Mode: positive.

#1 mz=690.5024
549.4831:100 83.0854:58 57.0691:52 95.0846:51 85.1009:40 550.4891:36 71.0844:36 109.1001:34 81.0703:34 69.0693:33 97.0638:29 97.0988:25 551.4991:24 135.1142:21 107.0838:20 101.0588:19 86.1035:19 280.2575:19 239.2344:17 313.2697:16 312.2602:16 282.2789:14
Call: Lipid: PE 32:1 (C37H72NO8P, [M+H]+). Retention time: 37.7 min.
Peak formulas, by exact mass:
  m/z 551.4991 C35H67O4+ loss of C2H6NO4P
  m/z 549.4831 C35H65O4+ loss of C2H8NO4P
  m/z 313.2697 C19H37O3+
  m/z 239.2344 C16H31O+
  m/z 109.1001 C8H13+
  m/z 107.0838 C8H11+
  m/z 101.0588 C5H9O2+
  m/z 97.0638 C6H9O+
  m/z 95.0846 C7H11+
  m/z 85.1009 C6H13+
  m/z 83.0854 C6H11+
  m/z 81.0703 C6H9+
  m/z 71.0844 C5H11+
  m/z 69.0693 C5H9+
  m/z 57.0691 C4H9+

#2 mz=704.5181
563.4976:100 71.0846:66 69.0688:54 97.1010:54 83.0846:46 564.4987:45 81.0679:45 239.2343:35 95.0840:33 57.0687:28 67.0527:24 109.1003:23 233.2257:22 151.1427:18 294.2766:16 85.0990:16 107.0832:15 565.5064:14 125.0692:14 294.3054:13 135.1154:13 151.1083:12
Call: PE 33:1, C38H74NO8P, [M+H]+; phosphatidylethanolamine by its class-specific fragments. Retention time: 36.6 min.
Peak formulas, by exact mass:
  m/z 563.4976 C36H67O4+ loss of C2H8NO4P
  m/z 294.2766 C19H36NO+
  m/z 239.2343 C16H31O+
  m/z 233.2257 C17H29+
  m/z 135.1154 C10H15+
  m/z 109.1003 C8H13+
  m/z 97.1010 C7H13+
  m/z 95.0840 C7H11+
  m/z 83.0846 C6H11+
  m/z 71.0846 C5H11+
  m/z 69.0688 C5H9+
  m/z 67.0527 C5H7+
  m/z 57.0687 C4H9+

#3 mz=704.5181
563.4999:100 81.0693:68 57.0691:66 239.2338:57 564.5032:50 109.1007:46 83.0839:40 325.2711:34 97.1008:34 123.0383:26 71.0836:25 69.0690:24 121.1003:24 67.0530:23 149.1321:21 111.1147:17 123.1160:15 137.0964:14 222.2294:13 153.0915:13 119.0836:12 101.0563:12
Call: Lipid: PE 33:1 (C38H74NO8P, [M+H]+). Retention time: 37.4 min.
Peak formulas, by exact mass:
  m/z 563.4999 C36H67O4+ loss of C2H8NO4P
  m/z 325.2711 C20H37O3+
  m/z 239.2338 C16H31O+
  m/z 149.1321 C11H17+
  m/z 123.1160 C9H15+
  m/z 121.1003 C9H13+
  m/z 119.0836 C9H11+
  m/z 109.1007 C8H13+
  m/z 97.1008 C7H13+
  m/z 83.0839 C6H11+
  m/z 81.0693 C6H9+
  m/z 69.0690 C5H9+
  m/z 67.0530 C5H7+
  m/z 57.0691 C4H9+

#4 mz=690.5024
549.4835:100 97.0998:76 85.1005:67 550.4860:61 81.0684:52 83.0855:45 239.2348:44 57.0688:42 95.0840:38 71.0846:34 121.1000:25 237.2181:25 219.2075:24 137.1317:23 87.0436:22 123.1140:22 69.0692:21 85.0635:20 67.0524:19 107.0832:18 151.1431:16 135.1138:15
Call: PE 32:1, C37H72NO8P, [M+H]+; phosphatidylethanolamine by its class-specific fragments. Retention time: 37.9 min.
Peak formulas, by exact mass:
  m/z 549.4835 C35H65O4+ loss of C2H8NO4P
  m/z 239.2348 C16H31O+
  m/z 237.2181 C16H29O+
  m/z 219.2075 C16H27+
  m/z 137.1317 C10H17+
  m/z 121.1000 C9H13+
  m/z 97.0998 C7H13+
  m/z 95.0840 C7H11+
  m/z 87.0436 C4H7O2+
  m/z 85.1005 C6H13+
  m/z 85.0635 C5H9O+
  m/z 83.0855 C6H11+
  m/z 81.0684 C6H9+
  m/z 71.0846 C5H11+
  m/z 69.0692 C5H9+
  m/z 57.0688 C4H9+

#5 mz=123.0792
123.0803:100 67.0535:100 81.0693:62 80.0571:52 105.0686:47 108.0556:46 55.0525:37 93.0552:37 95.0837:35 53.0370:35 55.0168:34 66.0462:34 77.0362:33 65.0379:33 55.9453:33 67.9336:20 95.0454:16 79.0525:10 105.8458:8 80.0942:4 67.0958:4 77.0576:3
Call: Composition C8H11O+; not identified further. Retention time: 37.1 min.
Peak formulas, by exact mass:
  m/z 123.0803 C8H11O+ precursor
  m/z 108.0556 C7H8O+•
  m/z 105.0686 C8H9+ loss of H2O
  m/z 95.0837 C7H11+ loss of CO
  m/z 81.0693 C6H9+ loss of C2H2O
  m/z 79.0525 C6H7+ loss of C2H4O
  m/z 67.0535 C5H7+ loss of C3H4O
  m/z 65.0379 C5H5+ loss of C3H6O
  m/z 55.0168 C3H3O+ loss of C5H8

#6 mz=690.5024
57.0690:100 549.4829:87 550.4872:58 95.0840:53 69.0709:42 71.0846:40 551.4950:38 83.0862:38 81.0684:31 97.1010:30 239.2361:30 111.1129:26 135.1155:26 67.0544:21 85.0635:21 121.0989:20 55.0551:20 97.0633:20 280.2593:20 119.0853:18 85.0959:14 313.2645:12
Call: Fragments are those of a phosphatidylethanolamine. Mass fits PE 32:1, C37H72NO8P, as [M+H]+. Retention time: 36.4 min.
Peak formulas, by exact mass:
  m/z 549.4829 C35H65O4+ loss of C2H8NO4P
  m/z 280.2593 C18H34NO+
  m/z 239.2361 C16H31O+
  m/z 135.1155 C10H15+
  m/z 119.0853 C9H11+
  m/z 97.1010 C7H13+
  m/z 97.0633 C6H9O+
  m/z 95.0840 C7H11+
  m/z 85.0635 C5H9O+
  m/z 81.0684 C6H9+
  m/z 71.0846 C5H11+
  m/z 67.0544 C5H7+
  m/z 57.0690 C4H9+

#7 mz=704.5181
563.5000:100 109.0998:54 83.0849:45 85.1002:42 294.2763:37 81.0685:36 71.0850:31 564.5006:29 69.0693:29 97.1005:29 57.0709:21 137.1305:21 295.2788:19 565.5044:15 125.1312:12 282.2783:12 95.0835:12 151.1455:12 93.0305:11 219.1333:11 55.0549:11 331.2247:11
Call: phosphatidylethanolamine; PE 33:1; C38H74NO8P; [M+H]+. Retention time: 37.9 min.
Peak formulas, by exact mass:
  m/z 563.5000 C36H67O4+ loss of C2H8NO4P
  m/z 331.2247 C21H31O3+
  m/z 294.2763 C19H36NO+
  m/z 282.2783 C18H36NO+
  m/z 137.1305 C10H17+
  m/z 125.1312 C9H17+
  m/z 109.0998 C8H13+
  m/z 97.1005 C7H13+
  m/z 85.1002 C6H13+
  m/z 83.0849 C6H11+
  m/z 81.0685 C6H9+
  m/z 71.0850 C5H11+
  m/z 69.0693 C5H9+

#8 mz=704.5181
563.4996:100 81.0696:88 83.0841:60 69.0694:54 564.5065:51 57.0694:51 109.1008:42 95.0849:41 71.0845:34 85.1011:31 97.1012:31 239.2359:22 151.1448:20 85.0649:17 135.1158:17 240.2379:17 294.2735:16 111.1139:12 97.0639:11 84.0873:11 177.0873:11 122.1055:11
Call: [M+H]+ of PE 33:1, C38H74NO8P (rule-based lipid annotation). Retention time: 36.9 min.
Peak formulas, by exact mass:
  m/z 564.5065 C32H71NO4P+ loss of C6H4O4
  m/z 563.4996 C36H67O4+ loss of C2H8NO4P
  m/z 239.2359 C16H31O+
  m/z 135.1158 C10H15+
  m/z 109.1008 C8H13+
  m/z 97.1012 C7H13+
  m/z 97.0639 C6H9O+
  m/z 95.0849 C7H11+
  m/z 85.1011 C6H13+
  m/z 85.0649 C5H9O+
  m/z 83.0841 C6H11+
  m/z 81.0696 C6H9+
  m/z 71.0845 C5H11+
  m/z 69.0694 C5H9+
  m/z 57.0694 C4H9+

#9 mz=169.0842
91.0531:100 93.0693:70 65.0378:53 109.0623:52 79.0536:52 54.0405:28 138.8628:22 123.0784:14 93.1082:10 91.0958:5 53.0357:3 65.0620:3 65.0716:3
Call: Likely formula C9H12O3 ([M+H]+, ion C9H13O3+). Retention time: 37.5 min.
Peak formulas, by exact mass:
  m/z 123.0784 C8H11O+ loss of CH2O2
  m/z 93.0693 C7H9+ loss of C2H4O3
  m/z 91.0531 C7H7+ loss of C2H6O3
  m/z 79.0536 C6H7+ loss of C3H6O3
  m/z 65.0378 C5H5+ loss of C4H8O3
Possible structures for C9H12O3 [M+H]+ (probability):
  17% methyl 2-methyl-4-oxocyclohex-2-ene-1-carboxylate, COC(=O)C1CCC(=O)C=C1C
  5% 4-methoxy-2-[(E)-prop-1-enyl]-2,3-dihydropyran-6-one, CC=CC1CC(OC)=CC(=O)O1
  4% methyl 4-oxocycloheptene-1-carboxylate, COC(=O)C1=CCC(=O)CCC1
  74% other

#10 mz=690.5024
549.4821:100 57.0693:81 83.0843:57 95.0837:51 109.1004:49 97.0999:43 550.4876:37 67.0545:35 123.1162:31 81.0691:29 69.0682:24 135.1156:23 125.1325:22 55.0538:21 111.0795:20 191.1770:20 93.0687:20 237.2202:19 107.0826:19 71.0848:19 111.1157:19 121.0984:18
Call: Fragments are those of a phosphatidylethanolamine. Mass fits PE 32:1, C37H72NO8P, as [M+H]+. Retention time: 37.5 min.
Peak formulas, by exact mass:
  m/z 549.4821 C35H65O4+ loss of C2H8NO4P
  m/z 237.2202 C16H29O+
  m/z 191.1770 C14H23+
  m/z 135.1156 C10H15+
  m/z 125.1325 C9H17+
  m/z 123.1162 C9H15+
  m/z 111.1157 C8H15+
  m/z 111.0795 C7H11O+
  m/z 109.1004 C8H13+
  m/z 97.0999 C7H13+
  m/z 95.0837 C7H11+
  m/z 93.0687 C7H9+
  m/z 83.0843 C6H11+
  m/z 81.0691 C6H9+
  m/z 71.0848 C5H11+
  m/z 67.0545 C5H7+
  m/z 57.0693 C4H9+
  m/z 55.0538 C4H7+

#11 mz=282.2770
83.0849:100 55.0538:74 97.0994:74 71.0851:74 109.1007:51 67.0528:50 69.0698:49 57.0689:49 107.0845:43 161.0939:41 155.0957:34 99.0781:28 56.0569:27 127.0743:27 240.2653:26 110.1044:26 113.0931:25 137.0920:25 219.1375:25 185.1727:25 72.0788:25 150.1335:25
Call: Composition C18H36NO+; not identified further. Retention time: 36.7 min.
Peak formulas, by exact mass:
  m/z 240.2653 C16H34N+ loss of C2H2O
  m/z 109.1007 C8H13+ loss of C10H23NO
  m/z 107.0845 C8H11+ loss of C10H25NO
  m/z 97.0994 C7H13+ loss of C11H23NO
  m/z 83.0849 C6H11+ loss of C12H25NO
  m/z 71.0851 C5H11+
  m/z 69.0698 C5H9+
  m/z 67.0528 C5H7+
  m/z 57.0689 C4H9+
  m/z 55.0538 C4H7+

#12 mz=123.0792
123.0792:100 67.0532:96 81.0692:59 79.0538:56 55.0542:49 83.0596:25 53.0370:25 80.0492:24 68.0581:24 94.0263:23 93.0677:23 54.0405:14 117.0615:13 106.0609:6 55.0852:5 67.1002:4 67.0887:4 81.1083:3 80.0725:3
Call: Composition C8H11O+; not identified further. Retention time: 37.8 min.
Peak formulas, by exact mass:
  m/z 123.0792 C8H11O+ precursor
  m/z 81.0692 C6H9+ loss of C2H2O
  m/z 79.0538 C6H7+ loss of C2H4O
  m/z 67.0532 C5H7+ loss of C3H4O
  m/z 55.0542 C4H7+ loss of C4H4O

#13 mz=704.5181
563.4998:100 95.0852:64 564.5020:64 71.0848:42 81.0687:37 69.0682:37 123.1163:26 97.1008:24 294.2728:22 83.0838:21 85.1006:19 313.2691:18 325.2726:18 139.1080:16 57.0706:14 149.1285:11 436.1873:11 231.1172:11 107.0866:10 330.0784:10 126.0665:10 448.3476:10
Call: phosphatidylethanolamine; PE 33:1; C38H74NO8P; [M+H]+. Retention time: 37.5 min.
Peak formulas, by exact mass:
  m/z 563.4998 C36H67O4+ loss of C2H8NO4P
  m/z 325.2726 C20H37O3+
  m/z 313.2691 C19H37O3+
  m/z 123.1163 C9H15+
  m/z 97.1008 C7H13+
  m/z 95.0852 C7H11+
  m/z 85.1006 C6H13+
  m/z 83.0838 C6H11+
  m/z 81.0687 C6H9+
  m/z 71.0848 C5H11+

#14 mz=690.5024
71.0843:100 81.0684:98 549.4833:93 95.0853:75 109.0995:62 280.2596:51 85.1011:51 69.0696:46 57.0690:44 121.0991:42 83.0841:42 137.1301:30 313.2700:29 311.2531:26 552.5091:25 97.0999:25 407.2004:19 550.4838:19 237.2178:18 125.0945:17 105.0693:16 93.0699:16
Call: PE 32:1, C37H72NO8P, [M+H]+; phosphatidylethanolamine by its class-specific fragments. Only the total of carbons and double bonds is known. Retention time: 37.1 min.
Peak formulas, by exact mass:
  m/z 549.4833 C35H65O4+ loss of C2H8NO4P
  m/z 313.2700 C19H37O3+
  m/z 280.2596 C18H34NO+
  m/z 237.2178 C16H29O+
  m/z 125.0945 C8H13O+
  m/z 121.0991 C9H13+
  m/z 109.0995 C8H13+
  m/z 105.0693 C8H9+
  m/z 97.0999 C7H13+
  m/z 95.0853 C7H11+
  m/z 93.0699 C7H9+
  m/z 85.1011 C6H13+
  m/z 83.0841 C6H11+
  m/z 81.0684 C6H9+
  m/z 71.0843 C5H11+
  m/z 69.0696 C5H9+
  m/z 57.0690 C4H9+

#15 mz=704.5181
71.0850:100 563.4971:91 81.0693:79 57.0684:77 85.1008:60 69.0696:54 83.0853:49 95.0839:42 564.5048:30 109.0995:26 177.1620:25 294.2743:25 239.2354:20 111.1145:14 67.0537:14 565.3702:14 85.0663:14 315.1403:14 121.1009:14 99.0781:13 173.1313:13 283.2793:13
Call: PE 33:1, C38H74NO8P, [M+H]+; phosphatidylethanolamine by its class-specific fragments. Retention time: 36.9 min.
Peak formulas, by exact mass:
  m/z 564.5048 C32H71NO4P+ loss of C6H4O4
  m/z 563.4971 C36H67O4+ loss of C2H8NO4P
  m/z 239.2354 C16H31O+
  m/z 177.1620 C13H21+
  m/z 173.1313 C13H17+
  m/z 121.1009 C9H13+
  m/z 109.0995 C8H13+
  m/z 95.0839 C7H11+
  m/z 85.1008 C6H13+
  m/z 83.0853 C6H11+
  m/z 81.0693 C6H9+
  m/z 71.0850 C5H11+
  m/z 69.0696 C5H9+
  m/z 67.0537 C5H7+
  m/z 57.0684 C4H9+

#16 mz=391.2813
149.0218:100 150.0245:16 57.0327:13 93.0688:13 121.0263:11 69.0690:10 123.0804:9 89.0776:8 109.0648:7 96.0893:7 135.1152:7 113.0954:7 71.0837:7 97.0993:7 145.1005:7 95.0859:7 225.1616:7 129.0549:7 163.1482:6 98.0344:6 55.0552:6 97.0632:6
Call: Likely formula C24H38O4 ([M+H]+, ion C24H39O4+). Retention time: 37.6 min.
Peak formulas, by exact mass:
  m/z 149.0218 C8H5O3+
  m/z 145.1005 C11H13+
  m/z 135.1152 C10H15+
  m/z 123.0804 C8H11O+
  m/z 121.0263 C7H5O2+
  m/z 113.0954 C7H13O+
  m/z 109.0648 C7H9O+
  m/z 97.0632 C6H9O+
  m/z 93.0688 C7H9+
  m/z 69.0690 C5H9+
  m/z 57.0327 C3H5O+
Possible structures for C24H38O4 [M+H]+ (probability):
  12% Dioctyl Phthalate, CCCCCCCCOC(=O)c1ccccc1C(=O)OCCCCCCCC
  5% bis(2-methyloct-5-yn-4-yl) hexanedioate, CCC#CC(CC(C)C)OC(=O)CCCCC(=O)OC(C#CCC)CC(C)C
  3% bis[(2E)-3,7-dimethylocta-2,6-dienyl] butanedioate, CC(C)=CCCC(C)=CCOC(=O)CCC(=O)OCC=C(C)CCC=C(C)C
  80% other

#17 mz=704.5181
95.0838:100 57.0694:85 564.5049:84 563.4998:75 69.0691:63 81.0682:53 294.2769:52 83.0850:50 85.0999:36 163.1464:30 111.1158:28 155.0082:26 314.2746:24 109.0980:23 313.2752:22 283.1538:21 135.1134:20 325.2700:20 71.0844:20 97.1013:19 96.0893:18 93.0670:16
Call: Level 3: PE 33:1 | C38H74NO8P | [M+H]+. Retention time: 37.6 min.
Peak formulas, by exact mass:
  m/z 564.5049 C32H71NO4P+ loss of C6H4O4
  m/z 563.4998 C36H67O4+ loss of C2H8NO4P
  m/z 325.2700 C20H37O3+
  m/z 313.2752 C22H35N+•
  m/z 294.2769 C19H36NO+
  m/z 163.1464 C12H19+
  m/z 155.0082 C3H8O5P+
  m/z 111.1158 C8H15+
  m/z 97.1013 C7H13+
  m/z 95.0838 C7H11+
  m/z 85.0999 C6H13+
  m/z 83.0850 C6H11+
  m/z 81.0682 C6H9+
  m/z 71.0844 C5H11+
  m/z 69.0691 C5H9+
  m/z 57.0694 C4H9+

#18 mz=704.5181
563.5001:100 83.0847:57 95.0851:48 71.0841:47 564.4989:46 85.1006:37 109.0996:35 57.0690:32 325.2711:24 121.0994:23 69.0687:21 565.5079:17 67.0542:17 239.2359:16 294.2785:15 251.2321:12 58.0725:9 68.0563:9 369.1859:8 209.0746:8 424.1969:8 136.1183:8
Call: Lipid: PE 33:1 (C38H74NO8P, [M+H]+). Sum composition; the individual chains are not resolved. Retention time: 37.2 min.
Peak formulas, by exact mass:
  m/z 563.5001 C36H67O4+ loss of C2H8NO4P
  m/z 325.2711 C20H37O3+
  m/z 294.2785 C19H36NO+
  m/z 239.2359 C16H31O+
  m/z 121.0994 C9H13+
  m/z 109.0996 C8H13+
  m/z 95.0851 C7H11+
  m/z 85.1006 C6H13+
  m/z 83.0847 C6H11+
  m/z 71.0841 C5H11+
  m/z 69.0687 C5H9+
  m/z 67.0542 C5H7+
  m/z 57.0690 C4H9+

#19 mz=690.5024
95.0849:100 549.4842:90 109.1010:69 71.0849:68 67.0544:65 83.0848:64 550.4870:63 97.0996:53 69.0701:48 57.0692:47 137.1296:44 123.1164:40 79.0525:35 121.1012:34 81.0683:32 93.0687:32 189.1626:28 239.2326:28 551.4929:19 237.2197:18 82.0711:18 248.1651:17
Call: Level 3: PE 32:1 | C37H72NO8P | [M+H]+. Sum composition; the individual chains are not resolved. Retention time: 36.4 min.
Peak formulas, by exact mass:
  m/z 549.4842 C35H65O4+ loss of C2H8NO4P
  m/z 237.2197 C16H29O+
  m/z 189.1626 C14H21+
  m/z 123.1164 C9H15+
  m/z 121.1012 C9H13+
  m/z 109.1010 C8H13+
  m/z 97.0996 C7H13+
  m/z 95.0849 C7H11+
  m/z 93.0687 C7H9+
  m/z 83.0848 C6H11+
  m/z 81.0683 C6H9+
  m/z 79.0525 C6H7+
  m/z 71.0849 C5H11+
  m/z 69.0701 C5H9+
  m/z 67.0544 C5H7+
  m/z 57.0692 C4H9+

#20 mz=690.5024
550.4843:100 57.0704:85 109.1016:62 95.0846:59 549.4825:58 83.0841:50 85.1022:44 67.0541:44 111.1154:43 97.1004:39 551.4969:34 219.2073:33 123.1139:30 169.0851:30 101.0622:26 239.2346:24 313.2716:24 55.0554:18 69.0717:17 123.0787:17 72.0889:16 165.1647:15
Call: Level 3: PE 32:1 | C37H72NO8P | [M+H]+. Retention time: 36.8 min.
Peak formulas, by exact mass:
  m/z 551.4969 C35H67O4+ loss of C2H6NO4P
  m/z 549.4825 C35H65O4+ loss of C2H8NO4P
  m/z 313.2716 C19H37O3+
  m/z 239.2346 C16H31O+
  m/z 169.0851 C9H13O3+
  m/z 123.0787 C8H11O+
  m/z 111.1154 C8H15+
  m/z 97.1004 C7H13+
  m/z 95.0846 C7H11+
  m/z 83.0841 C6H11+
  m/z 67.0541 C5H7+
  m/z 57.0704 C4H9+

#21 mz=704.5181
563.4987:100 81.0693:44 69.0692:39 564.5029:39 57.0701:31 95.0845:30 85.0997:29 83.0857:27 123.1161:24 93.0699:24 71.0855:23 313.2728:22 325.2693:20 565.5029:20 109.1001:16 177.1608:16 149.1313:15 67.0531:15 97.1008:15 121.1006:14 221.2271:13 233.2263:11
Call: Lipid: PE 33:1 (C38H74NO8P, [M+H]+). Retention time: 37.0 min.
Peak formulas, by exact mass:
  m/z 563.4987 C36H67O4+ loss of C2H8NO4P
  m/z 325.2693 C20H37O3+
  m/z 313.2728 C19H37O3+
  m/z 149.1313 C11H17+
  m/z 123.1161 C9H15+
  m/z 121.1006 C9H13+
  m/z 109.1001 C8H13+
  m/z 97.1008 C7H13+
  m/z 95.0845 C7H11+
  m/z 93.0699 C7H9+
  m/z 85.0997 C6H13+
  m/z 83.0857 C6H11+
  m/z 81.0693 C6H9+
  m/z 71.0855 C5H11+
  m/z 69.0692 C5H9+
  m/z 67.0531 C5H7+
  m/z 57.0701 C4H9+

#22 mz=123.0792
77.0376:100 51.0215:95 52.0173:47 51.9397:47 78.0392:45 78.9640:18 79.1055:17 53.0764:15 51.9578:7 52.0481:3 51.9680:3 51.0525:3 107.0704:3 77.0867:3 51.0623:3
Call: Likely formula C8H10O ([M+H]+, ion C8H11O+). Retention time: 37.0 min.
Peak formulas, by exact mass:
  m/z 77.0376 C6H5+ loss of C2H6O
  m/z 51.0215 C4H3+ loss of C4H8O
Possible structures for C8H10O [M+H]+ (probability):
  17% 2-Phenylethanol, OCCc1ccccc1
  83% other

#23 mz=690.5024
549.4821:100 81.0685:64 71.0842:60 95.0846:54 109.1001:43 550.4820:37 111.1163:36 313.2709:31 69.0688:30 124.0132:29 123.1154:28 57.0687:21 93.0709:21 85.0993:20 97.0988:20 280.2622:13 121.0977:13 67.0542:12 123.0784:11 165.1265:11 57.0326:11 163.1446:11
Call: Lipid: PE 32:1 (C37H72NO8P, [M+H]+). Retention time: 37.2 min.
Peak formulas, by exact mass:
  m/z 549.4821 C35H65O4+ loss of C2H8NO4P
  m/z 313.2709 C19H37O3+
  m/z 280.2622 C18H34NO+
  m/z 165.1265 C11H17O+
  m/z 123.1154 C9H15+
  m/z 123.0784 C8H11O+
  m/z 111.1163 C8H15+
  m/z 109.1001 C8H13+
  m/z 95.0846 C7H11+
  m/z 81.0685 C6H9+
  m/z 71.0842 C5H11+
  m/z 69.0688 C5H9+
  m/z 67.0542 C5H7+
  m/z 57.0687 C4H9+
  m/z 57.0326 C3H5O+

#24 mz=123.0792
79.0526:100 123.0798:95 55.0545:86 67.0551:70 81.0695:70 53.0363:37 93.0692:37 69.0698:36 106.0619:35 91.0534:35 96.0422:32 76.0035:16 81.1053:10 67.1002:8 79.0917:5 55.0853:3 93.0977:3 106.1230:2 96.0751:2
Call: Composition C8H11O+; not identified further. May be an in-source fragment. Retention time: 37.7 min.
Peak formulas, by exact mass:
  m/z 123.0798 C8H11O+ precursor
  m/z 93.0692 C7H9+ loss of CH2O
  m/z 91.0534 C7H7+ loss of CH4O
  m/z 81.0695 C6H9+ loss of C2H2O
  m/z 79.0526 C6H7+ loss of C2H4O
  m/z 69.0698 C5H9+ loss of C3H2O
  m/z 55.0545 C4H7+ loss of C4H4O

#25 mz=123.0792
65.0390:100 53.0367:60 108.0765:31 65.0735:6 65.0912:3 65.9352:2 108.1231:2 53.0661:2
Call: Likely formula C8H10O ([M+H]+, ion C8H11O+). Retention time: 37.8 min.
Peak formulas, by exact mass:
  m/z 65.0390 C5H5+ loss of C3H6O
Possible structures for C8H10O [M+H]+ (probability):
  30% 3-Methylanisole, COc1cccc(C)c1
  20% 4-Methylanisole, COc1ccc(C)cc1
  11% 2-Methylanisole, COc1ccccc1C
  39% other

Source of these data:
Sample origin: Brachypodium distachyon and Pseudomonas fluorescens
Acquired on: 6520 Quadrupole Time-of-Flight LC/MS
Material: plant growth solution
Strain: Bd21 and SBW25
Data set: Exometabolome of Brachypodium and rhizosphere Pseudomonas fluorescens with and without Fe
